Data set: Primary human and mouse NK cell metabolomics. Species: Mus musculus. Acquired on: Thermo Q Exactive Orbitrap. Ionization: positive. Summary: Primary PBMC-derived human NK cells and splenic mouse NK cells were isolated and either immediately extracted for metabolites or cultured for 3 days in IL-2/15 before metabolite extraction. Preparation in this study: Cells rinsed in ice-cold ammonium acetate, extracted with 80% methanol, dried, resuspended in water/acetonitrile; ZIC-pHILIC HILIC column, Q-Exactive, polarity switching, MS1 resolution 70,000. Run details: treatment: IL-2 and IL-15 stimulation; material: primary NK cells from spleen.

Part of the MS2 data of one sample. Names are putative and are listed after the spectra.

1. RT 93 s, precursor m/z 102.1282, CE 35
strong (>30%): 102.128 [C6H16N+ precursor] 60.082 [C3H10N+ loss of C3H6]
medium (5-30%): 74.097 [C4H12N+ loss of C2H4] 72.098
weak (<5%): 63.888 58.066 [C3H8N+ loss of C3H8]
2. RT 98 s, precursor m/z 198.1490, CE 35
strong (>30%): 123.081 [C8H11O+ loss of C3H9NO]
medium (5-30%): 198.149 [C11H20NO2+ precursor] 122.097 [C8H12N+ loss of C3H8O2] 100.077 [C5H10NO+ loss of C6H10O] 181.124 [C11H17O2+ loss of NH3] 121.102 [C9H13+ loss of C2H7NO2] 98.098 [C6H12N+] 180.139 [C11H18NO+ loss of H2O] 101.061 [C5H9O2+ loss of C6H11N] 141.092 [C8H13O2+ loss of C3H7N]
3. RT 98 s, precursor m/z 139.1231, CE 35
strong (>30%): 139.123 [C8H15N2+ precursor]
medium (5-30%): 111.092 [C6H11N2+ loss of C2H4] 97.077 [C5H9N2+ loss of C3H6] 98.097 [C6H12N+ loss of C2H3N]
weak (<5%): 121.040 123.998 68.080 133.872 81.071 [C6H9+ loss of C2H6N2]
4. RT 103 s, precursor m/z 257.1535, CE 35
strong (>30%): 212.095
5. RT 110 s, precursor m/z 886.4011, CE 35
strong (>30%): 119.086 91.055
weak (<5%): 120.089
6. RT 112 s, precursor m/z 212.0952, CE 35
strong (>30%): 212.096 [C7H18NO4S+ precursor]
medium (5-30%): 90.092 [C4H12NO+] 123.011 [C3H7O3S+ loss of C4H11NO] 72.082 [C4H10N+] 168.069 [C5H14NO3S+ loss of C2H4O]
7. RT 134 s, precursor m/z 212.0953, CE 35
strong (>30%): 212.095 [C7H18NO4S+ precursor]
medium (5-30%): 90.092 [C4H12NO+] 123.011 [C3H7O3S+ loss of C4H11NO] 72.082 [C4H10N+]
weak (<5%): 168.069 [C5H14NO3S+ loss of C2H4O]
8. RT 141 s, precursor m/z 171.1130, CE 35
strong (>30%): 125.108 [C7H13N2+ loss of CH2O2] 171.113 [C8H15N2O2+ precursor]
medium (5-30%): 89.072 [C3H9N2O+ loss of C5H6O] 72.045 [C3H6NO+ loss of C5H9NO]
weak (<5%): 126.092 [C7H12NO+ loss of CH3NO] 83.086 [C6H11+ loss of C2H4N2O2] 143.118 [C7H15N2O+ loss of CO]
9. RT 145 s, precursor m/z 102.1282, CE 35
strong (>30%): 102.128 [C6H16N+ precursor]
medium (5-30%): 60.082 [C3H10N+ loss of C3H6] 74.097 [C4H12N+ loss of C2H4]
weak (<5%): 58.066 [C3H8N+ loss of C3H8] 81.997 73.063
10. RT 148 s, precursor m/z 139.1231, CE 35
strong (>30%): 139.123 [C8H15N2+ precursor]
medium (5-30%): 97.077 [C5H9N2+ loss of C3H6] 111.092 [C6H11N2+ loss of C2H4] 98.097 [C6H12N+ loss of C2H3N]
weak (<5%): 50.982
11. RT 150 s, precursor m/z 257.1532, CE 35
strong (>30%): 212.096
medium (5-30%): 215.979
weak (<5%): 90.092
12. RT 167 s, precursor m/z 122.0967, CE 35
strong (>30%): 122.097 [C8H12N+ precursor]
weak (<5%): 79.055 [C6H7+ loss of C2H5N] 107.073 81.071 [C6H9+ loss of C2H3N]

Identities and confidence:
1 (102.1282): Ion formula C6H16N+; adduct and structure open. Likely class: Organonitrogen compounds.
2 (198.1490): Ion formula C11H20NO2+; adduct and structure open.
3 (139.1231): Ion formula C8H15N2+; adduct and structure open.
4 (257.1535): Unknown.
5 (886.4011): No confident match or formula.
6 (212.0952): Ion formula C7H18NO4S+; adduct and structure open. Likely class: Organic sulfonic acids and derivatives.
7 (212.0953): Ion formula C7H18NO4S+; adduct and structure open. Likely class: Organic sulfonic acids and derivatives.
Chance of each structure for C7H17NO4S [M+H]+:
  C[N+](C)(CCO)CCCS(=O)(=O)[O-] (30%)
  none of these (70%)
8 (171.1130): Ion formula C8H15N2O2+; adduct and structure open.
9 (102.1282): Ion formula C6H16N+; adduct and structure open. Likely class: Organonitrogen compounds.
10 (139.1231): Ion formula C8H15N2+; adduct and structure open.
11 (257.1532): No confident match or formula.
12 (122.0967): Ion formula C8H12N+; adduct and structure open. Likely class: Pyridines and derivatives.
